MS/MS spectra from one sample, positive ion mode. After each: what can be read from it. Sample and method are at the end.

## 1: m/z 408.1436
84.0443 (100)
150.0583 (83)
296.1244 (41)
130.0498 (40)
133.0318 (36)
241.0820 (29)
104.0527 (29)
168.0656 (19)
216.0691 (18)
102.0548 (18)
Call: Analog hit: gamma-Glutamylmethionine | CSCCC(NC(=O)CCC(N)C(=O)O)C(=O)O | [M+H]+ | delta +129.0426 | +C5H7NO3. So [M+H]+ of C15H25N3O8S. The link is tentative. It comes off at 1.9 min.
Annotated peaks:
  84.0443: C4H6NO+
  102.0548: C4H8NO2+
  104.0527: C4H10NS+
  130.0498: C5H8NO3+
  133.0318: C5H9O2S+
  150.0583: C5H12NO2S+
  168.0656: C8H10NO3+
  216.0691: C9H14NO3S+

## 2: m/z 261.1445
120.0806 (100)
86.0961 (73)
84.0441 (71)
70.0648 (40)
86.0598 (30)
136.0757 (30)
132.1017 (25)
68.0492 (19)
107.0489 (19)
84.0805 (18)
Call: Likely formula C11H20N2O5 ([M+H]+, ion C11H21N2O5+). Likely class: Carboxylic acids and derivatives. (p = 0.99). It comes off at 2.2 min.
Annotated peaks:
  68.0492: C4H6N+
  70.0648: C4H8N+
  84.0441: C4H6NO+
  84.0805: C5H10N+
  86.0598: C4H8NO+
  86.0961: C5H12N+
  107.0489: C7H7O+
  120.0806: C8H10N+
  132.1017: C6H14NO2+
  136.0757: C8H10NO+
Candidates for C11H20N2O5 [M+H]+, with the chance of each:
  Glu-Leu, CC(C)CC(NC(=O)C(N)CCC(=O)O)C(=O)O, p=28%
  glutamylisoleucine, CCC(C)C(NC(=O)C(N)CCC(=O)O)C(=O)O, p=6%
  other, p=66%

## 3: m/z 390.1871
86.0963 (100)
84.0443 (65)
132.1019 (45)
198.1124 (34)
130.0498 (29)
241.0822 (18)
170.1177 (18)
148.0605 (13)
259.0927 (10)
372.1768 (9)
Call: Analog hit: gamma-Glutamylleucine | CC(C)CC(NC(=O)CCC(N)C(=O)O)C(=O)O | [M+H]+ | delta +129.0426 | +C5H7NO3. Formula C16H27N3O8, [M+H]+. Suggests a glutamyl residue added. The scaffold is a hypothesis. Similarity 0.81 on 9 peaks. It comes off at 2.7 min.
Annotated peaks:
  84.0443: C4H6NO+
  86.0963: C5H12N+
  130.0498: C5H8NO3+
  132.1019: C6H14NO2+
  170.1177: C9H16NO2+
  198.1124: C10H16NO3+
  259.0927: C10H15N2O6+
  372.1768: C16H26N3O7+ (loss of H2O)

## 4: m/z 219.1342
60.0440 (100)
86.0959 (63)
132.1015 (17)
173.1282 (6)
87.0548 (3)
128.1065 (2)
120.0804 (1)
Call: Putatively Serylleucine (C9H18N2O4, [M+H]+): CC(C)CC(NC(=O)C(N)CO)C(=O)O Regioisomers cannot be ruled out by MS2. Belongs to Carboxylic acids and derivatives. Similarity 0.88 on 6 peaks. It comes off at 2.0 min.
Annotated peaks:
  60.0440: C2H6NO+
  86.0959: C5H12N+
  87.0548: C3H7N2O+
  128.1065: C7H14NO+ (loss of C2H5NO3)
  132.1015: C6H14NO2+ (loss of C3H5NO2)
  173.1282: C8H17N2O2+ (loss of CH2O2)

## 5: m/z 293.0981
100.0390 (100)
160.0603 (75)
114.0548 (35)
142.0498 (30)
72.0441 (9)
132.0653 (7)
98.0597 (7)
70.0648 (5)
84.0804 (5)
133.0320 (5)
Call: EDDS, C10H16N2O8, [M+H]+, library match (level 2). SMILES O=C(O)CC(NCCNC(CC(=O)O)C(=O)O)C(=O)O. Class: Organic acids and derivatives > Carboxylic acids and derivatives. It comes off at 1.9 min.
Annotated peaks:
  70.0648: C4H8N+
  72.0441: C3H6NO+
  100.0390: C4H6NO2+
  114.0548: C5H8NO2+
  132.0653: C5H10NO3+
  142.0498: C6H8NO3+
  160.0603: C6H10NO4+ from *CCNC(CC(=O)O)C(=O)O

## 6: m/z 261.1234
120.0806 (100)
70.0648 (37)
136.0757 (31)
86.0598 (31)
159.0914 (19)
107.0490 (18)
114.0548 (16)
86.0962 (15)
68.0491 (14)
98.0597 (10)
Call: Likely formula C14H16N2O3 ([M+H]+, ion C14H17N2O3+). Likely class: Carboxylic acids and derivatives. (p = 0.92). It comes off at 3.1 min.
Annotated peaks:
  68.0491: C4H6N+
  70.0648: C4H8N+
  86.0598: C4H8NO+
  86.0962: C5H12N+
  98.0597: C5H8NO+
  107.0490: C7H7O+
  114.0548: C5H8NO2+
  120.0806: C8H10N+
  136.0757: C8H10NO+
  159.0914: C10H11N2+
Candidates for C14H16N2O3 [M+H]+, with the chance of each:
  cyclo(Phe-4-Hyp), O=C1C(Cc2ccccc2)N=C(O)C2CC(O)CN12, p=30%
  cyclo(tyrosyl-prolyl), O=C1NC(Cc2ccc(O)cc2)C(=O)N2CCCC12, p=27%
  cyclo(-L-Phe-D-6-Hyp), O=C1C(Cc2ccccc2)N=C(O)C2(O)CCCN12, p=9%
  O=C1NC(Cc2ccccc2)C(=O)N2CCC(O)C12, p=3%
  other, p=31%

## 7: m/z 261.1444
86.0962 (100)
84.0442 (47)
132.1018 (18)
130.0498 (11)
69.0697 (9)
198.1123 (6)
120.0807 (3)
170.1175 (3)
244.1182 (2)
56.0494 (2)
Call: gamma-Glutamylleucine, C11H20N2O5, [M+H]+, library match (level 2). SMILES CC(C)CC(NC(=O)CCC(N)C(=O)O)C(=O)O Regioisomers cannot be ruled out by MS2. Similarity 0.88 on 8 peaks. It comes off at 2.5 min.
Annotated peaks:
  56.0494: C3H6N+
  84.0442: C4H6NO+
  86.0962: C5H12N+
  130.0498: C5H8NO3+
  132.1018: C6H14NO2+
  170.1175: C9H16NO2+ (loss of C2H5NO3)
  198.1123: C10H16NO3+ (loss of CH5NO2)
  244.1182: C11H18NO5+ (loss of NH3)

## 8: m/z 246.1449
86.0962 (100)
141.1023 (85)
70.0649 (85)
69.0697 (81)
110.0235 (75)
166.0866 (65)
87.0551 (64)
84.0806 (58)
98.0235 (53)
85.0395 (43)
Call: Likely formula C10H19N3O4 ([M+H]+, ion C10H20N3O4+). Likely class: Carboxylic acids and derivatives. (p = 0.97). It comes off at 1.9 min.
Annotated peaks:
  69.0697: C5H9+
  70.0649: C4H8N+
  84.0806: C5H10N+
  85.0395: C3H5N2O+
  86.0962: C5H12N+
  87.0551: C3H7N2O+
  98.0235: C4H4NO2+
  110.0235: C5H4NO2+
  141.1023: C7H13N2O+
  166.0866: C9H12NO2+ (loss of CH8N2O2)

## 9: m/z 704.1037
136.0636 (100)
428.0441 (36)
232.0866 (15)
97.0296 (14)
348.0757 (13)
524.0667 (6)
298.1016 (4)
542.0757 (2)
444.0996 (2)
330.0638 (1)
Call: Unassigned. It comes off at 2.0 min.

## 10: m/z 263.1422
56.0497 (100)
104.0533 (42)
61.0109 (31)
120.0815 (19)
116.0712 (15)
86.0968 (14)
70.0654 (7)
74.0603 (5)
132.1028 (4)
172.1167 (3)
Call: Likely formula C11H22N2O3S ([M+H]+, ion C11H23N2O3S+). Likely class: Carboxylic acids and derivatives. (p = 0.97). It comes off at 2.9 min.
Annotated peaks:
  56.0497: C3H6N+
  61.0109: C2H5S+
  70.0654: C4H8N+
  74.0603: C3H8NO+
  86.0968: C5H12N+
  104.0533: C4H10NS+
  116.0712: C5H10NO2+
  120.0815: C8H10N+
Candidates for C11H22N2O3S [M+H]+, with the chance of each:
  methionylisoleucine, CCC(C)C(NC(=O)C(N)CCSC)C(=O)O, p=30%
  Met-Leu, CSCCC(N)C(=O)NC(CC(C)C)C(=O)O, p=17%
  other, p=53%

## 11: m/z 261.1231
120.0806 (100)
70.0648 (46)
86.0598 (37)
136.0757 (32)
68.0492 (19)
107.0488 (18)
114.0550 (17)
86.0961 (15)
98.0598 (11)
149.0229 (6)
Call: Likely formula C14H16N2O3 ([M+H]+, ion C14H17N2O3+). (p = 0.93). It comes off at 3.1 min.
Annotated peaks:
  68.0492: C4H6N+
  70.0648: C4H8N+
  86.0598: C4H8NO+
  86.0961: C5H12N+
  98.0598: C5H8NO+
  107.0488: C7H7O+
  114.0550: C5H8NO2+
  120.0806: C8H10N+
  136.0757: C8H10NO+
  149.0229: C8H5O3+
Candidates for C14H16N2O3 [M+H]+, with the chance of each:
  cyclo(Phe-4-Hyp), O=C1C(Cc2ccccc2)N=C(O)C2CC(O)CN12, p=30%
  cyclo(tyrosyl-prolyl), O=C1NC(Cc2ccc(O)cc2)C(=O)N2CCCC12, p=27%
  cyclo(-L-Phe-D-6-Hyp), O=C1C(Cc2ccccc2)N=C(O)C2(O)CCCN12, p=9%
  O=C1NC(Cc2ccccc2)C(=O)N2CCC(O)C12, p=3%
  other, p=31%

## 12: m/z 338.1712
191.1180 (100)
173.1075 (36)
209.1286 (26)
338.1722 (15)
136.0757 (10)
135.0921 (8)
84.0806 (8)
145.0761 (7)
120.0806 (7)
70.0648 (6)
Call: Composition C16H24N3O5+; not identified further. Likely class: Carboxylic acids and derivatives. (p = 0.95). It comes off at 2.6 min.
Annotated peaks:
  70.0648: C4H8N+
  84.0806: C5H10N+
  120.0806: C8H10N+
  135.0921: C8H11N2+
  136.0757: C8H10NO+
  145.0761: C9H9N2+
  173.1075: C11H13N2+
  191.1180: C11H15N2O+
  209.1286: C11H17N2O2+
  338.1722: C16H24N3O5+ precursor

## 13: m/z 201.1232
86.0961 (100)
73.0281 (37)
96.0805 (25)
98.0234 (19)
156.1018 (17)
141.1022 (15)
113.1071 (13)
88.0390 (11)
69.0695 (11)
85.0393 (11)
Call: Composition C9H17N2O3+; not identified further. (p = 0.98). It comes off at 2.2 min.
Annotated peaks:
  69.0695: C5H9+
  73.0281: C3H5O2+
  85.0393: C3H5N2O+
  86.0961: C5H12N+
  88.0390: C3H6NO2+
  96.0805: C6H10N+
  98.0234: C4H4NO2+
  113.1071: C6H13N2+ (loss of C3H4O3)
  141.1022: C7H13N2O+ (loss of C2H4O2)
  156.1018: C8H14NO2+ (loss of CH3NO)

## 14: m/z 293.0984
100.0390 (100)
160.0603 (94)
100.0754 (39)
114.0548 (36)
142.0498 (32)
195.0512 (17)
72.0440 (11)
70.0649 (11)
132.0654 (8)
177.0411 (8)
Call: C10H16N2O8, seen as [M+H]+. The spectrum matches EDDS, O=C(O)CC(NCCNC(CC(=O)O)C(=O)O)C(=O)O (MSI level 2). Compound class: Carboxylic acids and derivatives. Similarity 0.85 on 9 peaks. It comes off at 2.2 min.
Annotated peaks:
  70.0649: C4H8N+
  72.0440: C3H6NO+
  100.0390: C4H6NO2+
  114.0548: C5H8NO2+
  132.0654: C5H10NO3+
  142.0498: C6H8NO3+
  160.0603: C6H10NO4+ from *CCNC(CC(=O)O)C(=O)O

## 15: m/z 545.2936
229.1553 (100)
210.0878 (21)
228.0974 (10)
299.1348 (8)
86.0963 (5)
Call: Unknown. It comes off at 3.0 min.

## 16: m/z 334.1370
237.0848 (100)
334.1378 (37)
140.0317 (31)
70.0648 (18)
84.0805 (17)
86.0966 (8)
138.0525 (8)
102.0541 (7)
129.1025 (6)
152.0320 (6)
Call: Likely formula C14H21N3O5 ([M+Na]+, ion C14H21N3NaO5+). (p = 0.97). It comes off at 2.3 min.
Annotated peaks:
  70.0648: C4H8N+
  84.0805: C5H10N+
  86.0966: C5H12N+
  102.0541: C4H8NO2+
  129.1025: C6H13N2O+
  138.0525: C5H9NNaO2+
  140.0317: C4H7NNaO3+
  152.0320: C5H7NNaO3+
  237.0848: C9H14N2NaO4+ (loss of C5H7NO)
  334.1378: C14H21N3NaO5+ precursor
Candidates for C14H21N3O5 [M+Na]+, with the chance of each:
  CC(=O)NCC(=O)N1CCCC1C(=O)N1CCCC1C(=O)O (in silico), p=15%
  CC(NC=O)C(=O)N1CCCC1C(=O)N1CCCC1C(=O)O (in silico), p=4%
  other, p=81%

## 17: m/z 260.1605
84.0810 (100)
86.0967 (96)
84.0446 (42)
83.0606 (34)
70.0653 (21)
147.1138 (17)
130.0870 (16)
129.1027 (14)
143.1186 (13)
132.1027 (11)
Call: Likely formula C11H21N3O4 ([M+H]+, ion C11H22N3O4+). Likely class: Carboxylic acids and derivatives. (p = 0.96). It comes off at 2.1 min.
Annotated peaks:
  70.0653: C4H8N+
  83.0606: C4H7N2+
  84.0446: C4H6NO+
  84.0810: C5H10N+
  86.0967: C5H12N+
  129.1027: C6H13N2O+
  130.0870: C6H12NO2+
  132.1027: C6H14NO2+
  143.1186: C7H15N2O+
Candidates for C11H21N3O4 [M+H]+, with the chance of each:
  Gln-Ile, CCC(C)C(NC(=O)C(N)CCC(N)=O)C(=O)O, p=32%
  Gln-Leu, CC(C)CC(NC(=O)C(N)CCC(N)=O)C(=O)O, p=4%
  other, p=64%

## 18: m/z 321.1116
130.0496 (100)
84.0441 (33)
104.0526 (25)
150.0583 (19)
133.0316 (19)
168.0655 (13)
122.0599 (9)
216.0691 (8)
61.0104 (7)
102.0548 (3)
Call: Likely formula C12H20N2O6S ([M+H]+, ion C12H21N2O6S+). (p = 1.00). It comes off at 2.8 min.
Annotated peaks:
  61.0104: C2H5S+
  84.0441: C4H6NO+
  104.0526: C4H10NS+
  122.0599: C7H8NO+
  130.0496: C5H8NO3+
  133.0316: C5H9O2S+
  150.0583: C5H12NO2S+
  168.0655: C8H10NO3+
  216.0691: C9H14NO3S+
Candidates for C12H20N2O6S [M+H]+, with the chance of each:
  CSCCC(NC(=O)CCC(NC(C)=O)C(=O)O)C(=O)O (in silico), p=22%
  other, p=78%

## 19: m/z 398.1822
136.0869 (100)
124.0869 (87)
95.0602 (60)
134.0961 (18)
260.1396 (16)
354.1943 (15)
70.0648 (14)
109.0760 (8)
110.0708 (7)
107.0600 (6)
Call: Composition C20H24N5O4+; not identified further. (p = 0.93). It comes off at 2.9 min.
Annotated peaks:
  70.0648: C4H8N+
  95.0602: C5H7N2+
  107.0600: C6H7N2+
  109.0760: C6H9N2+
  110.0708: C5H8N3+
  124.0869: C6H10N3+
  134.0961: C9H12N+
  136.0869: C7H10N3+
  260.1396: C14H18N3O2+

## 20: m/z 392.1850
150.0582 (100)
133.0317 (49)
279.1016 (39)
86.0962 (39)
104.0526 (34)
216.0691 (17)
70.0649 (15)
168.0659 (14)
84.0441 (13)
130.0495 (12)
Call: Likely formula C16H29N3O6S ([M+H]+, ion C16H30N3O6S+). Likely class: Carboxylic acids and derivatives. (p = 1.00). It comes off at 3.0 min.
Annotated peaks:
  70.0649: C4H8N+
  84.0441: C4H6NO+
  86.0962: C5H12N+
  104.0526: C4H10NS+
  130.0495: C5H8NO3+
  133.0317: C5H9O2S+
  150.0582: C5H12NO2S+
  168.0659: C8H10NO3+
  216.0691: C9H14NO3S+
Candidates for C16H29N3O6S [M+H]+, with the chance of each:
  CCC(C)C(N)C(=O)NC(CCC(=O)NC(CCSC)C(=O)O)C(=O)O (in silico), p=8%
  CSCCC(NC(=O)CCC(NC(=O)C(N)CC(C)C)C(=O)O)C(=O)O (in silico), p=6%
  other, p=86%

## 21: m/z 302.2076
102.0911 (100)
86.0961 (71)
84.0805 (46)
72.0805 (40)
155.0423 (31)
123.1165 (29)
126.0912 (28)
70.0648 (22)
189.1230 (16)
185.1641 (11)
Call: Likely formula C14H27N3O4 ([M+H]+, ion C14H28N3O4+). Likely class: Carboxylic acids and derivatives. (p = 0.95). It comes off at 2.4 min.
Annotated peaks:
  70.0648: C4H8N+
  72.0805: C4H10N+
  84.0805: C5H10N+
  86.0961: C5H12N+
  102.0911: C5H12NO+
  123.1165: C9H15+
  126.0912: C7H12NO+
  185.1641: C10H21N2O+
  189.1230: C8H17N2O3+

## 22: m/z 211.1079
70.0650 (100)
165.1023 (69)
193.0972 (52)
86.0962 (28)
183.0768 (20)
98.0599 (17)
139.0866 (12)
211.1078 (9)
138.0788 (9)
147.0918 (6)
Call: Composition C10H15N2O3+; not identified further. (p = 1.00). It comes off at 2.6 min.
Annotated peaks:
  70.0650: C4H8N+
  86.0962: C5H12N+
  98.0599: C5H8NO+
  139.0866: C7H11N2O+ (loss of C3H4O2)
  147.0918: C9H11N2+ (loss of CH2O2 + H2O)
  165.1023: C9H13N2O+ (loss of CH2O2)
  183.0768: C8H11N2O3+ (loss of C2H4)
  193.0972: C10H13N2O2+ (loss of H2O)
  211.1078: C10H15N2O3+ precursor

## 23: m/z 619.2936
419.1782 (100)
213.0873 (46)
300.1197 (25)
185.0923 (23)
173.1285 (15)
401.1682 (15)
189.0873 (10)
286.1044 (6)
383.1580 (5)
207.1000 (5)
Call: Not annotated. It comes off at 1.9 min.

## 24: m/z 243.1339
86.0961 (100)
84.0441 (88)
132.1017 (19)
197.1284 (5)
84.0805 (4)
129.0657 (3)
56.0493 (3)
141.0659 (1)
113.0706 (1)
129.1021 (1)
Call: Composition C11H19N2O4+; not identified further. Likely class: Carboxylic acids and derivatives. (p = 1.00). It comes off at 2.2 min.
Annotated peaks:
  84.0441: C4H6NO+
  84.0805: C5H10N+
  86.0961: C5H12N+
  132.1017: C6H14NO2+
  197.1284: C10H17N2O2+ (loss of CH2O2)

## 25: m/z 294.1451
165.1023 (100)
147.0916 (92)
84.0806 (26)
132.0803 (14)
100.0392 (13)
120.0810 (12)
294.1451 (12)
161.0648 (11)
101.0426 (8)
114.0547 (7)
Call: Best ion formula, uncertain: C14H20N3O4+. (p = 0.51). It comes off at 2.6 min.
Annotated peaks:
  84.0806: C5H10N+
  100.0392: C4H6NO2+
  114.0547: C5H8NO2+
  120.0810: C8H10N+
  132.0803: C9H10N+
  147.0916: C9H11N2+
  165.1023: C9H13N2O+
  294.1451: C14H20N3O4+ precursor

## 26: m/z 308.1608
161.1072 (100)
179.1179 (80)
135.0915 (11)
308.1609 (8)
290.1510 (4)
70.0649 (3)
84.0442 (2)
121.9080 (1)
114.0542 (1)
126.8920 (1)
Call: Best ion formula, uncertain: C15H22N3O4+. (p = 0.56). It comes off at 2.8 min.
Annotated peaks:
  135.0915: C8H11N2+
  161.1072: C10H13N2+
  179.1179: C10H15N2O+
  308.1609: C15H22N3O4+ precursor

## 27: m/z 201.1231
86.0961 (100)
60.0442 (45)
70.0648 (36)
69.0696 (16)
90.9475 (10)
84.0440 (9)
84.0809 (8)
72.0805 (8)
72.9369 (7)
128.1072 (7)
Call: Composition C9H17N2O3+; not identified further. (p = 1.00). It comes off at 1.9 min.
Annotated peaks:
  60.0442: C2H6NO+
  69.0696: C5H9+
  70.0648: C4H8N+
  72.0805: C4H10N+
  84.0440: C4H6NO+
  84.0809: C5H10N+
  86.0961: C5H12N+
  128.1072: C7H14NO+ (loss of C2H3NO2)
Candidates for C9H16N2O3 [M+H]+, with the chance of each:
  Cyclo-(Ile-Ser), CCC(C)C1NC(=O)C(CO)NC1=O, p=28%
  CC(C)CC1N=C(O)C(CO)N=C1O, p=14%
  other, p=58%

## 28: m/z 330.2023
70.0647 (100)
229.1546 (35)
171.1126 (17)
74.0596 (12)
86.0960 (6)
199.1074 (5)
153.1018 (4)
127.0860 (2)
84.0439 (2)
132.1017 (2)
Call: Likely formula C15H27N3O5 ([M+H]+, ion C15H28N3O5+). (p = 0.99). It comes off at 2.7 min.
Annotated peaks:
  70.0647: C4H8N+
  74.0596: C3H8NO+
  86.0960: C5H12N+
  153.1018: C8H13N2O+
  171.1126: C8H15N2O2+
  199.1074: C9H15N2O3+
  229.1546: C11H21N2O3+
Candidates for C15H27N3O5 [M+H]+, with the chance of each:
  Thr-Pro-Ile, CCC(C)C(NC(=O)C1CCCN1C(=O)C(N)C(C)O)C(=O)O, p=50%
  Thr-Pro-Leu, CC(C)CC(NC(=O)C1CCCN1C(=O)C(N)C(C)O)C(=O)O, p=9%
  other, p=41%

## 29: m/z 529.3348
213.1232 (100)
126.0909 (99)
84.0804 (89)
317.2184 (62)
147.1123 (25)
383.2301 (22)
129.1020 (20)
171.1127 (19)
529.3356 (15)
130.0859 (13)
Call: Likely formula C24H44N6O7 ([M+H]+, ion C24H45N6O7+). (p = 0.98). It comes off at 1.9 min.
Annotated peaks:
  84.0804: C5H10N+
  126.0909: C7H12NO+
  129.1020: C6H13N2O+
  130.0859: C6H12NO2+
  147.1123: C6H15N2O2+
  171.1127: C8H15N2O2+
  213.1232: C10H17N2O3+
  317.2184: C14H29N4O4+
  529.3356: C24H45N6O7+ precursor

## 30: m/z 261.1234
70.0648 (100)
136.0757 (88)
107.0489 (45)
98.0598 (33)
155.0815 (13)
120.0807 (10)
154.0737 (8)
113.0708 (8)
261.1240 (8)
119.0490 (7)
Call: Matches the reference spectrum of cyclo(tyrosyl-prolyl). Formula C14H16N2O3, ion [M+H]+, structure O=C1C(Cc2ccc(O)cc2)N=C(O)C2CCCN12. It comes off at 2.8 min.
Annotated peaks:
  70.0648: C4H8N+ pyrrolinium (proline/pyrrolidine immonium)
  98.0598: C5H8NO+
  107.0489: C7H7O+ hydroxybenzyl
  113.0708: C5H9N2O+
  119.0490: C8H7O+
  136.0757: C8H10NO+ tyrosine immonium
  155.0815: C7H11N2O2+ from *C1N=C(O)C2CCCN2C1=O
  261.1240: C14H17N2O3+ precursor

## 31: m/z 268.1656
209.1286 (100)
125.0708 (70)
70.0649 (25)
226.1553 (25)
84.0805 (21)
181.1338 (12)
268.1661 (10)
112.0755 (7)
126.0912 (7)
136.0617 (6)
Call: Likely formula C13H21N3O3 ([M+H]+, ion C13H22N3O3+). Likely class: Carboxylic acids and derivatives. (p = 0.91). It comes off at 2.3 min.
Annotated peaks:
  70.0649: C4H8N+
  84.0805: C5H10N+
  112.0755: C6H10NO+
  125.0708: C6H9N2O+
  126.0912: C7H12NO+
  181.1338: C10H17N2O+ (loss of C3H5NO2)
  209.1286: C11H17N2O2+ (loss of C2H5NO)
  226.1553: C11H20N3O2+ (loss of C2H2O)
  268.1661: C13H22N3O3+ precursor
Candidates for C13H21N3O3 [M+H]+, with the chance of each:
  CC(=O)NCCCCC1NC(=O)C2CCCN2C1=O (in silico), p=21%
  other, p=79%

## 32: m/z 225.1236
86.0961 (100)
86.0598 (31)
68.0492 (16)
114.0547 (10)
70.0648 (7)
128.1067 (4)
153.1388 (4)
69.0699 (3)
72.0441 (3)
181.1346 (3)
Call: Composition C11H17N2O3+; not identified further. (p = 0.99). It comes off at 3.1 min.
Annotated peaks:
  68.0492: C4H6N+
  70.0648: C4H8N+
  86.0598: C4H8NO+
  86.0961: C5H12N+
  114.0547: C5H8NO2+

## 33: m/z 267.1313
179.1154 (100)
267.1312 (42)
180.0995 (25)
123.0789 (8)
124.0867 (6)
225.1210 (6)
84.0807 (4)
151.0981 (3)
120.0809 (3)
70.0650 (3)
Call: Likely formula C11H20N2O4 ([M+Na]+, ion C11H20N2NaO4+). Likely class: Carboxylic acids and derivatives. (p = 0.98). It comes off at 2.3 min.
Annotated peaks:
  179.1154: C8H16N2NaO+ (loss of C3H4O3)
  180.0995: C8H15NNaO2+ (loss of C3H5NO2)
  225.1210: C9H18N2NaO3+ (loss of C2H2O)
  267.1312: C11H20N2NaO4+ precursor
Candidates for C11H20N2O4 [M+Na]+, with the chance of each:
  CC(=O)NCCCCCC(NC(C)=O)C(=O)O (in silico), p=8%
  CC(=O)NC(CCCCN(C)C(C)=O)C(=O)O (in silico), p=7%
  other, p=85%

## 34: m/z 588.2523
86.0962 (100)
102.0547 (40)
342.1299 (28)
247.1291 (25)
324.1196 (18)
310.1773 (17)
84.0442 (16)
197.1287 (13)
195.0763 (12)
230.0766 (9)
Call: Likely formula C24H37N5O12 ([M+H]+, ion C24H38N5O12+). Likely class: Polypeptides. (p = 0.94). It comes off at 3.0 min.
Annotated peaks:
  84.0442: C4H6NO+
  86.0962: C5H12N+
  102.0547: C4H8NO2+
  195.0763: C9H11N2O3+
  197.1287: C10H17N2O2+
  230.0766: C8H12N3O5+
  247.1291: C10H19N2O5+
  342.1299: C14H20N3O7+

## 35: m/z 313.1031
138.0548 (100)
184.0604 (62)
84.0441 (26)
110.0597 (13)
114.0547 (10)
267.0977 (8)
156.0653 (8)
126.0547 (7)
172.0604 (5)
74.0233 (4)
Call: Composition C13H17N2O7+; not identified further. Likely class: Carboxylic acids and derivatives. (p = 0.99). It comes off at 1.8 min.
Annotated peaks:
  84.0441: C4H6NO+
  110.0597: C6H8NO+
  114.0547: C5H8NO2+
  126.0547: C6H8NO2+
  138.0548: C7H8NO2+
  156.0653: C7H10NO3+
  172.0604: C7H10NO4+
  184.0604: C8H10NO4+
  267.0977: C12H15N2O5+ (loss of CH2O2)

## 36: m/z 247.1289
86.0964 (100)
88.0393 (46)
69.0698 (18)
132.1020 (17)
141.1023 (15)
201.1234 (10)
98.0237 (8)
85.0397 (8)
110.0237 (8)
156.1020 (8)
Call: [M+H]+ of C10H18N2O5. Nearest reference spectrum aspartylleucine, CC(C)CC(NC(=O)C(N)CC(=O)O)C(=O)O; the fit is partial, so an isomer is as likely. It comes off at 2.0 min.
Annotated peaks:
  69.0698: C5H9+
  85.0397: C3H5N2O+
  86.0964: C5H12N+
  88.0393: C3H6NO2+
  98.0237: C4H4NO2+
  110.0237: C5H4NO2+
  132.1020: C6H14NO2+
  141.1023: C7H13N2O+
  156.1020: C8H14NO2+ (loss of C2H5NO3)
  201.1234: C9H17N2O3+ (loss of CH2O2)

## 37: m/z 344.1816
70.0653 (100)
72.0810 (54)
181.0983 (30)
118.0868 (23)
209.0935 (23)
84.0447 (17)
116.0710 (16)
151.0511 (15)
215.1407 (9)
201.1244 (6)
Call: Likely formula C15H25N3O6 ([M+H]+, ion C15H26N3O6+). (p = 0.98). It comes off at 1.8 min.
Annotated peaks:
  70.0653: C4H8N+
  72.0810: C4H10N+
  84.0447: C4H6NO+
  116.0710: C5H10NO2+
  118.0868: C5H12NO2+
  209.0935: C13H11N3+•
Candidates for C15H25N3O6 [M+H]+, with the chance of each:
  Glu-Pro-Val, CC(C)C(NC(=O)C1CCCN1C(=O)C(N)CCC(=O)O)C(=O)O, p=25%
  Glu-Val-Pro, CC(C)C(NC(=O)C(N)CCC(=O)O)C(=O)N1CCCC1C(=O)O, p=12%
  other, p=63%

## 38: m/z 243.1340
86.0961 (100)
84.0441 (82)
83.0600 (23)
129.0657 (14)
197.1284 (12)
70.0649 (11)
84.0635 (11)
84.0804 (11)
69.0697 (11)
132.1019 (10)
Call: Composition C11H19N2O4+; not identified further. (p = 1.00). It comes off at 1.9 min.
Annotated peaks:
  69.0697: C5H9+
  70.0649: C4H8N+
  83.0600: C4H7N2+
  84.0441: C4H6NO+
  84.0804: C5H10N+
  86.0961: C5H12N+
  129.0657: C5H9N2O2+
  132.1019: C6H14NO2+
  197.1284: C10H17N2O2+ (loss of CH2O2)

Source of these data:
Organism: Amycolatopsis japonicum
Acquired on: Orbitrap ID-X
Preparation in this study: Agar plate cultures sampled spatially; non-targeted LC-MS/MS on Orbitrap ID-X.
Study design: Spatial metabolomics of Amycolatopsis japonicum on agar plates interacting with different soil bacterial strains. The design compares a strain with a deletion of the EDDS biosynthesis gene with a strain of Sp44 as interaction partners, sampled at several positions on the plate.
Setting: agar plate
Dataset: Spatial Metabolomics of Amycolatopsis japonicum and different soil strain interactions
